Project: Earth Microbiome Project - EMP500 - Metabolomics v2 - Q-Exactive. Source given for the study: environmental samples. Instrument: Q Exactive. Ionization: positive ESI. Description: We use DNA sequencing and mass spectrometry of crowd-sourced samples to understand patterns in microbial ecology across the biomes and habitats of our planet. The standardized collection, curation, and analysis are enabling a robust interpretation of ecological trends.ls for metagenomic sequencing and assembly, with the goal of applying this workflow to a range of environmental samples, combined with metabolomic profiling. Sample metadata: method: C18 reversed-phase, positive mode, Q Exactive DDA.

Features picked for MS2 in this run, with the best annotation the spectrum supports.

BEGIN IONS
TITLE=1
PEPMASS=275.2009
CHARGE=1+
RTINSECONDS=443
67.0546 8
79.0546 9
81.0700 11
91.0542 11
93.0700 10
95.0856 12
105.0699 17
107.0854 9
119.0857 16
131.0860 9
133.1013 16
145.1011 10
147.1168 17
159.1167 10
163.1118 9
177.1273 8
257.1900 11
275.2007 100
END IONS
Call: Composition C18H27O2+; not identified further. Likely class: Fatty Acyls.
Assigned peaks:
m/z 275.2007 precursor
m/z 257.1900 C18H25O+
m/z 177.1273 C12H17O+
m/z 163.1118 C11H15O+
m/z 159.1167 C12H15+
m/z 147.1168 C11H15+
m/z 145.1011 C11H13+
m/z 133.1013 C10H13+
m/z 131.0860 C10H11+
m/z 119.0857 C9H11+
m/z 107.0854 C8H11+
m/z 105.0699 C8H9+
m/z 95.0856 C7H11+
m/z 93.0700 C7H9+
m/z 91.0542 C7H7+
m/z 81.0700 C6H9+
m/z 79.0546 C6H7+
m/z 67.0546 C5H7+

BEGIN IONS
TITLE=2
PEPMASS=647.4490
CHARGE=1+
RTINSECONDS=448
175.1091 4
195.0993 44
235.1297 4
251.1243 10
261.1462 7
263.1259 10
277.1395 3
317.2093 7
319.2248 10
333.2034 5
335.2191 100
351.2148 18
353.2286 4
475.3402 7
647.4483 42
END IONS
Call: Not annotated.

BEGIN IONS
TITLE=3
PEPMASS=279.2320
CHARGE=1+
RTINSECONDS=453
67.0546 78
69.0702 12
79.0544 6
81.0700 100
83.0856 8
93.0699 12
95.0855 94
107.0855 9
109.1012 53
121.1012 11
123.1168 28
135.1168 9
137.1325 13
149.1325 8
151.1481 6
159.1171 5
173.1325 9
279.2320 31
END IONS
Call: Composition C18H31O2+; not identified further. Likely class: Fatty Acyls.
Assigned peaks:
m/z 279.2320 precursor
m/z 151.1481 C11H19+
m/z 149.1325 C11H17+
m/z 137.1325 C10H17+
m/z 135.1168 C10H15+
m/z 123.1168 C9H15+
m/z 109.1012 C8H13+
m/z 107.0855 C8H11+
m/z 95.0855 C7H11+
m/z 93.0699 C7H9+
m/z 83.0856 C6H11+
m/z 81.0700 C6H9+
m/z 79.0544 C6H7+
m/z 69.0702 C5H9+
m/z 67.0546 C5H7+

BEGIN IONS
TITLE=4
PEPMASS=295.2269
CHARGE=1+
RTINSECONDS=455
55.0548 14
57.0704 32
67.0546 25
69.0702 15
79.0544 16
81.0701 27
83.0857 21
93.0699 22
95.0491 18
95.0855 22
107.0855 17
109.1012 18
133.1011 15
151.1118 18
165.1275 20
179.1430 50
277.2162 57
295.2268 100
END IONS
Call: Composition C18H31O3+; not identified further.
Assigned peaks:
m/z 295.2268 precursor
m/z 277.2162 C18H29O2+
m/z 179.1430 C12H19O+
m/z 165.1275 C11H17O+
m/z 151.1118 C10H15O+
m/z 133.1011 C10H13+
m/z 109.1012 C8H13+
m/z 107.0855 C8H11+
m/z 95.0855 C7H11+
m/z 95.0491 C6H7O+
m/z 93.0699 C7H9+
m/z 83.0857 C6H11+
m/z 81.0701 C6H9+
m/z 79.0544 C6H7+
m/z 69.0702 C5H9+
m/z 67.0546 C5H7+
m/z 57.0704 C4H9+
m/z 55.0548 C4H7+

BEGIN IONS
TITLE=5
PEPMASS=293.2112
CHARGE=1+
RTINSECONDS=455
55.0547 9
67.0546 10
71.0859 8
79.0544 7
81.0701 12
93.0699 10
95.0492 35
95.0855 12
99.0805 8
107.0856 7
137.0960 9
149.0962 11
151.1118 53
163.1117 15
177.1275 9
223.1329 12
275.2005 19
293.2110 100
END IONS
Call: Composition C18H29O3+; not identified further.
Assigned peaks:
m/z 293.2110 precursor
m/z 275.2005 C18H27O2+
m/z 223.1329 C13H19O3+
m/z 177.1275 C12H17O+
m/z 163.1117 C11H15O+
m/z 151.1118 C10H15O+
m/z 149.0962 C10H13O+
m/z 137.0960 C9H13O+
m/z 107.0856 C8H11+
m/z 99.0805 C6H11O+
m/z 95.0855 C7H11+
m/z 95.0492 C6H7O+
m/z 93.0699 C7H9+
m/z 81.0701 C6H9+
m/z 79.0544 C6H7+
m/z 71.0859 C5H11+
m/z 67.0546 C5H7+
m/z 55.0547 C4H7+

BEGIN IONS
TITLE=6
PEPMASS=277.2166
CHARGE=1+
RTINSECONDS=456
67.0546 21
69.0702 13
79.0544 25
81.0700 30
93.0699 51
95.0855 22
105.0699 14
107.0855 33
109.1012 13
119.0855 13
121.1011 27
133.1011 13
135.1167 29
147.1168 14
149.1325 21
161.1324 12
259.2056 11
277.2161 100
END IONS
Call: Composition C18H29O2+; not identified further.
Assigned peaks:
m/z 277.2161 precursor
m/z 259.2056 C18H27O+
m/z 161.1324 C12H17+
m/z 149.1325 C11H17+
m/z 147.1168 C11H15+
m/z 135.1167 C10H15+
m/z 133.1011 C10H13+
m/z 119.0855 C9H11+
m/z 109.1012 C8H13+
m/z 107.0855 C8H11+
m/z 105.0699 C8H9+
m/z 95.0855 C7H11+
m/z 93.0699 C7H9+
m/z 81.0700 C6H9+
m/z 79.0544 C6H7+
m/z 69.0702 C5H9+
m/z 67.0546 C5H7+

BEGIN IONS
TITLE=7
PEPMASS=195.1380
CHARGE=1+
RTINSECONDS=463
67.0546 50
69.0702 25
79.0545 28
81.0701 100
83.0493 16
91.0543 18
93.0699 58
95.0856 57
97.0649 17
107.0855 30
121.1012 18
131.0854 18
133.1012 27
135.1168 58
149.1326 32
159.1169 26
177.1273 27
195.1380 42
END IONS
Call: Composition C12H19O2+; not identified further.
Assigned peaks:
m/z 195.1380 precursor
m/z 177.1273 C12H17O+
m/z 159.1169 C12H15+
m/z 149.1326 C11H17+
m/z 135.1168 C10H15+
m/z 133.1012 C10H13+
m/z 131.0854 C10H11+
m/z 107.0855 C8H11+
m/z 97.0649 C6H9O+
m/z 95.0856 C7H11+
m/z 93.0699 C7H9+
m/z 91.0543 C7H7+
m/z 83.0493 C5H7O+
m/z 81.0701 C6H9+
m/z 79.0545 C6H7+
m/z 69.0702 C5H9+
m/z 67.0546 C5H7+

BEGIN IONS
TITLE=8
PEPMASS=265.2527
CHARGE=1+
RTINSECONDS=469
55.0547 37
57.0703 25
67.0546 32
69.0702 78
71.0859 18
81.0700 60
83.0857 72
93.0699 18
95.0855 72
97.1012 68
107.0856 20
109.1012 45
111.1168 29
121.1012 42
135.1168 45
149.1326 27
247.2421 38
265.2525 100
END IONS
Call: Composition C18H33O+; not identified further.
Assigned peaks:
m/z 265.2525 precursor
m/z 247.2421 C18H31+
m/z 149.1326 C11H17+
m/z 135.1168 C10H15+
m/z 111.1168 C8H15+
m/z 109.1012 C8H13+
m/z 107.0856 C8H11+
m/z 97.1012 C7H13+
m/z 95.0855 C7H11+
m/z 93.0699 C7H9+
m/z 83.0857 C6H11+
m/z 81.0700 C6H9+
m/z 71.0859 C5H11+
m/z 69.0702 C5H9+
m/z 67.0546 C5H7+
m/z 57.0703 C4H9+
m/z 55.0547 C4H7+

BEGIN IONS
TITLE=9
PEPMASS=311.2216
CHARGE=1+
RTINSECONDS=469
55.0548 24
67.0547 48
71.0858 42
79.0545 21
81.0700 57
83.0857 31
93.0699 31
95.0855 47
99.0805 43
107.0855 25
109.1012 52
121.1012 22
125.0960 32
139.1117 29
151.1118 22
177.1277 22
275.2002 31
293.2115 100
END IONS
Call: Composition C18H31O4+; not identified further.
Assigned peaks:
m/z 293.2115 C18H29O3+
m/z 275.2002 C18H27O2+
m/z 177.1277 C12H17O+
m/z 151.1118 C10H15O+
m/z 139.1117 C9H15O+
m/z 125.0960 C8H13O+
m/z 109.1012 C8H13+
m/z 107.0855 C8H11+
m/z 99.0805 C6H11O+
m/z 95.0855 C7H11+
m/z 93.0699 C7H9+
m/z 83.0857 C6H11+
m/z 81.0700 C6H9+
m/z 79.0545 C6H7+
m/z 71.0858 C5H11+
m/z 67.0547 C5H7+
m/z 55.0548 C4H7+

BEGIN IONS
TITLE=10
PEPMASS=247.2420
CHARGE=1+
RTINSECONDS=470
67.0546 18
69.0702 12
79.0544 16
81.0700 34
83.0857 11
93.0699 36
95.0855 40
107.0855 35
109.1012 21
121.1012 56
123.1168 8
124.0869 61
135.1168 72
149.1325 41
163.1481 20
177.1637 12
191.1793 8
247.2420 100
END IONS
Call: Composition C18H31+; not identified further.
Assigned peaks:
m/z 247.2420 precursor
m/z 191.1793 C14H23+
m/z 177.1637 C13H21+
m/z 163.1481 C12H19+
m/z 149.1325 C11H17+
m/z 135.1168 C10H15+
m/z 123.1168 C9H15+
m/z 109.1012 C8H13+
m/z 107.0855 C8H11+
m/z 95.0855 C7H11+
m/z 93.0699 C7H9+
m/z 83.0857 C6H11+
m/z 81.0700 C6H9+
m/z 79.0544 C6H7+
m/z 69.0702 C5H9+
m/z 67.0546 C5H7+

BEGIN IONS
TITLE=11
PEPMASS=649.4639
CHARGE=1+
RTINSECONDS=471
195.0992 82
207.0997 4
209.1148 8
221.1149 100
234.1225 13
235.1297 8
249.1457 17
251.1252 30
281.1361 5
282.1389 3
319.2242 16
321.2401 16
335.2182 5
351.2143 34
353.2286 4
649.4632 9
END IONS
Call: No confident match or formula.

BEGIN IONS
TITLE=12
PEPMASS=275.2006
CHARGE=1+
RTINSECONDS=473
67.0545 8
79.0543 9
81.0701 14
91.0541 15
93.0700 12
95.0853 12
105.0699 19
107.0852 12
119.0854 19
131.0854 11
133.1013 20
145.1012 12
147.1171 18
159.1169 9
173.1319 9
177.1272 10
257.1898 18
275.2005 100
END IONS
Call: Composition C18H27O2+; not identified further. Likely class: Fatty Acyls.
Assigned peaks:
m/z 275.2005 precursor
m/z 257.1898 C18H25O+
m/z 177.1272 C12H17O+
m/z 173.1319 C13H17+
m/z 159.1169 C12H15+
m/z 147.1171 C11H15+
m/z 145.1012 C11H13+
m/z 133.1013 C10H13+
m/z 131.0854 C10H11+
m/z 119.0854 C9H11+
m/z 107.0852 C8H11+
m/z 105.0699 C8H9+
m/z 95.0853 C7H11+
m/z 93.0700 C7H9+
m/z 91.0541 C7H7+
m/z 81.0701 C6H9+
m/z 79.0543 C6H7+
m/z 67.0545 C5H7+

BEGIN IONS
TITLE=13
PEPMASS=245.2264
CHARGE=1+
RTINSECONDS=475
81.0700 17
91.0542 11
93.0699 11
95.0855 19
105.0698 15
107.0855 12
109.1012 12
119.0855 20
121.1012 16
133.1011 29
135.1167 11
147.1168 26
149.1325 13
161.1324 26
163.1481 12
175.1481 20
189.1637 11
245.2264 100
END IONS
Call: Composition C18H29+; not identified further.
Assigned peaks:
m/z 245.2264 precursor
m/z 189.1637 C14H21+
m/z 175.1481 C13H19+
m/z 163.1481 C12H19+
m/z 161.1324 C12H17+
m/z 149.1325 C11H17+
m/z 147.1168 C11H15+
m/z 135.1167 C10H15+
m/z 133.1011 C10H13+
m/z 119.0855 C9H11+
m/z 109.1012 C8H13+
m/z 107.0855 C8H11+
m/z 105.0698 C8H9+
m/z 95.0855 C7H11+
m/z 93.0699 C7H9+
m/z 91.0542 C7H7+
m/z 81.0700 C6H9+

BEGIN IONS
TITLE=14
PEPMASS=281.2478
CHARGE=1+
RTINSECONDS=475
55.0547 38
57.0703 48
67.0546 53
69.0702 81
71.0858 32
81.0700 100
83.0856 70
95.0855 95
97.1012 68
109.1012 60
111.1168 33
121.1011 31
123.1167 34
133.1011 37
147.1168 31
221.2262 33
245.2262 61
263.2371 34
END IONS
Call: Composition C18H33O2+; not identified further.
Assigned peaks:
m/z 263.2371 C18H31O+
m/z 245.2262 C18H29+
m/z 221.2262 C16H29+
m/z 147.1168 C11H15+
m/z 133.1011 C10H13+
m/z 123.1167 C9H15+
m/z 111.1168 C8H15+
m/z 109.1012 C8H13+
m/z 97.1012 C7H13+
m/z 95.0855 C7H11+
m/z 83.0856 C6H11+
m/z 81.0700 C6H9+
m/z 71.0858 C5H11+
m/z 69.0702 C5H9+
m/z 67.0546 C5H7+
m/z 57.0703 C4H9+
m/z 55.0547 C4H7+

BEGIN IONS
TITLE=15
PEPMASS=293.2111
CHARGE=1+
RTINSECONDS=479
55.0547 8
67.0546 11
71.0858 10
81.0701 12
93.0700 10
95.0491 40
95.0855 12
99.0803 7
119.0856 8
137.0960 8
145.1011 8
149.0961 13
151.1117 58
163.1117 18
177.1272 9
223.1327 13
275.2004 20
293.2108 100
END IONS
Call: Composition C18H29O3+; not identified further.
Assigned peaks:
m/z 293.2108 precursor
m/z 275.2004 C18H27O2+
m/z 223.1327 C13H19O3+
m/z 177.1272 C12H17O+
m/z 163.1117 C11H15O+
m/z 151.1117 C10H15O+
m/z 149.0961 C10H13O+
m/z 145.1011 C11H13+
m/z 137.0960 C9H13O+
m/z 119.0856 C9H11+
m/z 99.0803 C6H11O+
m/z 95.0855 C7H11+
m/z 95.0491 C6H7O+
m/z 93.0700 C7H9+
m/z 81.0701 C6H9+
m/z 71.0858 C5H11+
m/z 67.0546 C5H7+
m/z 55.0547 C4H7+

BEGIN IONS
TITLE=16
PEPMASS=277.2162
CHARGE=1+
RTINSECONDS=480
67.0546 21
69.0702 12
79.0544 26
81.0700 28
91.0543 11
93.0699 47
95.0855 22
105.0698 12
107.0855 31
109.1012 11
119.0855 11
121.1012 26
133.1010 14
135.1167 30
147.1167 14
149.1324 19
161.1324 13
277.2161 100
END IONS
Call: Composition C18H29O2+; not identified further.
Assigned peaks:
m/z 277.2161 precursor
m/z 161.1324 C12H17+
m/z 149.1324 C11H17+
m/z 147.1167 C11H15+
m/z 135.1167 C10H15+
m/z 133.1010 C10H13+
m/z 119.0855 C9H11+
m/z 109.1012 C8H13+
m/z 107.0855 C8H11+
m/z 105.0698 C8H9+
m/z 95.0855 C7H11+
m/z 93.0699 C7H9+
m/z 91.0543 C7H7+
m/z 81.0700 C6H9+
m/z 79.0544 C6H7+
m/z 69.0702 C5H9+
m/z 67.0546 C5H7+

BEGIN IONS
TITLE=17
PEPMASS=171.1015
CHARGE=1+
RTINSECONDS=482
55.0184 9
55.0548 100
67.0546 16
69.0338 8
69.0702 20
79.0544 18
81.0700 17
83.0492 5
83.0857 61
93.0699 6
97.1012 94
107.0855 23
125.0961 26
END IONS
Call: Composition C9H15O3+; not identified further. Likely class: Lactones.
Assigned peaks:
m/z 125.0961 C8H13O+
m/z 107.0855 C8H11+
m/z 97.1012 C7H13+
m/z 93.0699 C7H9+
m/z 83.0857 C6H11+
m/z 83.0492 C5H7O+
m/z 81.0700 C6H9+
m/z 79.0544 C6H7+
m/z 69.0702 C5H9+
m/z 69.0338 C4H5O+
m/z 67.0546 C5H7+
m/z 55.0548 C4H7+
m/z 55.0184 C3H3O+

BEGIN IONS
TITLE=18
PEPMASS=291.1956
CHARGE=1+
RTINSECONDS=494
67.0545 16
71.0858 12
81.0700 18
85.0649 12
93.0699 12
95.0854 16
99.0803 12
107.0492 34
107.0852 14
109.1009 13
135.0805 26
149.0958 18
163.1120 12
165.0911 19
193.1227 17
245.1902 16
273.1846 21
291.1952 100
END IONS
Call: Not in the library, but it fragments like FA 18:4 offset by +13.9793 = +O -H2. So [M+H]+ of C18H26O3. Reads as CH2 oxidized to a carbonyl. The formula is firmer than the structure.
Assigned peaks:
m/z 291.1952 precursor
m/z 273.1846 C18H25O2+
m/z 193.1227 C12H17O2+
m/z 165.0911 C10H13O2+
m/z 163.1120 C11H15O+
m/z 149.0958 C10H13O+
m/z 135.0805 C9H11O+
m/z 109.1009 C8H13+
m/z 107.0852 C8H11+
m/z 107.0492 C7H7O+
m/z 99.0803 C6H11O+
m/z 95.0854 C7H11+
m/z 93.0699 C7H9+
m/z 85.0649 C5H9O+
m/z 81.0700 C6H9+
m/z 71.0858 C5H11+
m/z 67.0545 C5H7+

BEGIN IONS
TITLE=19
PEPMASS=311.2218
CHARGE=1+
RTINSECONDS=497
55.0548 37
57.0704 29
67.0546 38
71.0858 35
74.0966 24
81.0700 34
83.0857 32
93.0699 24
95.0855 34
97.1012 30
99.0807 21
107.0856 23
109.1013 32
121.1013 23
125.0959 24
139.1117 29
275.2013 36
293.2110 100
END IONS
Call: Composition C18H31O4+; not identified further.
Assigned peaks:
m/z 293.2110 C18H29O3+
m/z 275.2013 C18H27O2+
m/z 139.1117 C9H15O+
m/z 125.0959 C8H13O+
m/z 109.1013 C8H13+
m/z 107.0856 C8H11+
m/z 99.0807 C6H11O+
m/z 97.1012 C7H13+
m/z 95.0855 C7H11+
m/z 93.0699 C7H9+
m/z 83.0857 C6H11+
m/z 81.0700 C6H9+
m/z 71.0858 C5H11+
m/z 67.0546 C5H7+
m/z 57.0704 C4H9+
m/z 55.0548 C4H7+

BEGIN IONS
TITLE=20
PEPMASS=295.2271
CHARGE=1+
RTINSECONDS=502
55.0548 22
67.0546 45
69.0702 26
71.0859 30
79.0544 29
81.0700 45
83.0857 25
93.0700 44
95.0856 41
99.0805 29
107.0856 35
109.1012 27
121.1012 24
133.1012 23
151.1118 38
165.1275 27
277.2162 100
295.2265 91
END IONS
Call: Composition C18H31O3+; not identified further. Likely class: Fatty Acyls.
Assigned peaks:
m/z 295.2265 precursor
m/z 277.2162 C18H29O2+
m/z 165.1275 C11H17O+
m/z 151.1118 C10H15O+
m/z 133.1012 C10H13+
m/z 109.1012 C8H13+
m/z 107.0856 C8H11+
m/z 99.0805 C6H11O+
m/z 95.0856 C7H11+
m/z 93.0700 C7H9+
m/z 83.0857 C6H11+
m/z 81.0700 C6H9+
m/z 79.0544 C6H7+
m/z 71.0859 C5H11+
m/z 69.0702 C5H9+
m/z 67.0546 C5H7+
m/z 55.0548 C4H7+

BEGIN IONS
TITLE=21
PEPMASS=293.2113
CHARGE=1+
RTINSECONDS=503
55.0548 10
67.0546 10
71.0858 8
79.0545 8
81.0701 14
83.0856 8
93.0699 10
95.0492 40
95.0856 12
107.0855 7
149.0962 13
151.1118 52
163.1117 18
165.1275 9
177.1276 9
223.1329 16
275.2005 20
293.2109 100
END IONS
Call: Composition C18H29O3+; not identified further.
Assigned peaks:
m/z 293.2109 precursor
m/z 275.2005 C18H27O2+
m/z 223.1329 C13H19O3+
m/z 177.1276 C12H17O+
m/z 165.1275 C11H17O+
m/z 163.1117 C11H15O+
m/z 151.1118 C10H15O+
m/z 149.0962 C10H13O+
m/z 107.0855 C8H11+
m/z 95.0856 C7H11+
m/z 95.0492 C6H7O+
m/z 93.0699 C7H9+
m/z 83.0856 C6H11+
m/z 81.0701 C6H9+
m/z 79.0545 C6H7+
m/z 71.0858 C5H11+
m/z 67.0546 C5H7+
m/z 55.0548 C4H7+

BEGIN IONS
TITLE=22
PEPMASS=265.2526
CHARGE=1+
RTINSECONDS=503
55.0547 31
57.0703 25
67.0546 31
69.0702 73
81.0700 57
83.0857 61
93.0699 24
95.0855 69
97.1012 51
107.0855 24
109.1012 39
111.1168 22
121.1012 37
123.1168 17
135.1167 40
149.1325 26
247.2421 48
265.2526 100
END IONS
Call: Composition C18H33O+; not identified further. Likely class: Fatty Acyls.
Assigned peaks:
m/z 265.2526 precursor
m/z 247.2421 C18H31+
m/z 149.1325 C11H17+
m/z 135.1167 C10H15+
m/z 123.1168 C9H15+
m/z 111.1168 C8H15+
m/z 109.1012 C8H13+
m/z 107.0855 C8H11+
m/z 97.1012 C7H13+
m/z 95.0855 C7H11+
m/z 93.0699 C7H9+
m/z 83.0857 C6H11+
m/z 81.0700 C6H9+
m/z 69.0702 C5H9+
m/z 67.0546 C5H7+
m/z 57.0703 C4H9+
m/z 55.0547 C4H7+

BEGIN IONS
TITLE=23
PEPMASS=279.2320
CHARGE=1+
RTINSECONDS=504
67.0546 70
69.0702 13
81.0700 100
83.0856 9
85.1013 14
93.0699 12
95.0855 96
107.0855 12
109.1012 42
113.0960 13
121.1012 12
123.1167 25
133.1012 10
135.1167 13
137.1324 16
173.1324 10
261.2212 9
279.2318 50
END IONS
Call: Composition C18H31O2+; not identified further. Likely class: Fatty Acyls.
Assigned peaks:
m/z 279.2318 precursor
m/z 261.2212 C18H29O+
m/z 137.1324 C10H17+
m/z 135.1167 C10H15+
m/z 133.1012 C10H13+
m/z 123.1167 C9H15+
m/z 113.0960 C7H13O+
m/z 109.1012 C8H13+
m/z 107.0855 C8H11+
m/z 95.0855 C7H11+
m/z 93.0699 C7H9+
m/z 85.1013 C6H13+
m/z 83.0856 C6H11+
m/z 81.0700 C6H9+
m/z 69.0702 C5H9+
m/z 67.0546 C5H7+

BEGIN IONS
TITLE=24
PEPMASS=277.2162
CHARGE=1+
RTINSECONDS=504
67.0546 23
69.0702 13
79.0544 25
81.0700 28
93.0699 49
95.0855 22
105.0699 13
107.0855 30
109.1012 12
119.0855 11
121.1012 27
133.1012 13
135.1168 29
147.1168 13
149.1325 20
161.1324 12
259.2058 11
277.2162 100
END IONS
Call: Composition C18H29O2+; not identified further.
Assigned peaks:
m/z 277.2162 precursor
m/z 259.2058 C18H27O+
m/z 161.1324 C12H17+
m/z 149.1325 C11H17+
m/z 147.1168 C11H15+
m/z 135.1168 C10H15+
m/z 133.1012 C10H13+
m/z 119.0855 C9H11+
m/z 109.1012 C8H13+
m/z 107.0855 C8H11+
m/z 105.0699 C8H9+
m/z 95.0855 C7H11+
m/z 93.0699 C7H9+
m/z 81.0700 C6H9+
m/z 79.0544 C6H7+
m/z 69.0702 C5H9+
m/z 67.0546 C5H7+

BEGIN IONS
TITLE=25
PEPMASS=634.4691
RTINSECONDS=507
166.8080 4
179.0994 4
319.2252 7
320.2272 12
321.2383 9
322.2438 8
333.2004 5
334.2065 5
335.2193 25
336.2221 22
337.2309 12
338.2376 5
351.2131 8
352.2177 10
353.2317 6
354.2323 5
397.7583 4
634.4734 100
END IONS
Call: Unassigned.

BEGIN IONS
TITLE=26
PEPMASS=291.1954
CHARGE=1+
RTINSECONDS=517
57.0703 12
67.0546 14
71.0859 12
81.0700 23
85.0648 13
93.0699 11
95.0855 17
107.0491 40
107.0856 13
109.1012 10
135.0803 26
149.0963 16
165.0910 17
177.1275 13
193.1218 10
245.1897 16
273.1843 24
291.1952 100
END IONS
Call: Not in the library, but it fragments like FA 18:4 offset by +13.9793 = +O -H2. That gives C18H26O3 ([M+H]+). Most simply CH2 oxidized to a carbonyl, position undetermined. The scaffold is a hypothesis.
Assigned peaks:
m/z 291.1952 precursor
m/z 273.1843 C18H25O2+
m/z 193.1218 C12H17O2+
m/z 177.1275 C12H17O+
m/z 165.0910 C10H13O2+
m/z 149.0963 C10H13O+
m/z 135.0803 C9H11O+
m/z 109.1012 C8H13+
m/z 107.0856 C8H11+
m/z 107.0491 C7H7O+
m/z 95.0855 C7H11+
m/z 93.0699 C7H9+
m/z 85.0648 C5H9O+
m/z 81.0700 C6H9+
m/z 71.0859 C5H11+
m/z 67.0546 C5H7+
m/z 57.0703 C4H9+

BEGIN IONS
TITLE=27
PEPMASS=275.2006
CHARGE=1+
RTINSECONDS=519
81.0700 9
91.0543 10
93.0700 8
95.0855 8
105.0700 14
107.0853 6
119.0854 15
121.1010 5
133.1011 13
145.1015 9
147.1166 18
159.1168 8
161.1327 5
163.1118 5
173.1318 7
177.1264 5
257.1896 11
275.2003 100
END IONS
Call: Composition C18H27O2+; not identified further.
Assigned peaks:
m/z 275.2003 precursor
m/z 257.1896 C18H25O+
m/z 177.1264 C12H17O+
m/z 173.1318 C13H17+
m/z 163.1118 C11H15O+
m/z 161.1327 C12H17+
m/z 159.1168 C12H15+
m/z 147.1166 C11H15+
m/z 145.1015 C11H13+
m/z 133.1011 C10H13+
m/z 119.0854 C9H11+
m/z 107.0853 C8H11+
m/z 105.0700 C8H9+
m/z 95.0855 C7H11+
m/z 93.0700 C7H9+
m/z 91.0543 C7H7+
m/z 81.0700 C6H9+

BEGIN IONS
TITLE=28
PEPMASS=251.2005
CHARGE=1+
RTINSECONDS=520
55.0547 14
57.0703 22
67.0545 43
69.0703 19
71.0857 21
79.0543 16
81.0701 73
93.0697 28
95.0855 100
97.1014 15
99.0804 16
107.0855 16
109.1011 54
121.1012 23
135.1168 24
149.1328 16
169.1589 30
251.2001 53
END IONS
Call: Composition C16H27O2+; not identified further.
Assigned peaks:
m/z 251.2001 precursor
m/z 169.1589 C11H21O+
m/z 149.1328 C11H17+
m/z 135.1168 C10H15+
m/z 109.1011 C8H13+
m/z 107.0855 C8H11+
m/z 99.0804 C6H11O+
m/z 97.1014 C7H13+
m/z 95.0855 C7H11+
m/z 93.0697 C7H9+
m/z 81.0701 C6H9+
m/z 79.0543 C6H7+
m/z 71.0857 C5H11+
m/z 69.0703 C5H9+
m/z 67.0545 C5H7+
m/z 57.0703 C4H9+
m/z 55.0547 C4H7+

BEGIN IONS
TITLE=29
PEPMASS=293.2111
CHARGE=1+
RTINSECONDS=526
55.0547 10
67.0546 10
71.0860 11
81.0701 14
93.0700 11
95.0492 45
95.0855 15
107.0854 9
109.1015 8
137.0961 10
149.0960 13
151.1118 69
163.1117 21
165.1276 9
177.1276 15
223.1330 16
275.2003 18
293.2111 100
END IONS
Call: Composition C18H29O3+; not identified further.
Assigned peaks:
m/z 293.2111 precursor
m/z 275.2003 C18H27O2+
m/z 223.1330 C13H19O3+
m/z 177.1276 C12H17O+
m/z 165.1276 C11H17O+
m/z 163.1117 C11H15O+
m/z 151.1118 C10H15O+
m/z 149.0960 C10H13O+
m/z 137.0961 C9H13O+
m/z 109.1015 C8H13+
m/z 107.0854 C8H11+
m/z 95.0855 C7H11+
m/z 95.0492 C6H7O+
m/z 93.0700 C7H9+
m/z 81.0701 C6H9+
m/z 71.0860 C5H11+
m/z 67.0546 C5H7+
m/z 55.0547 C4H7+
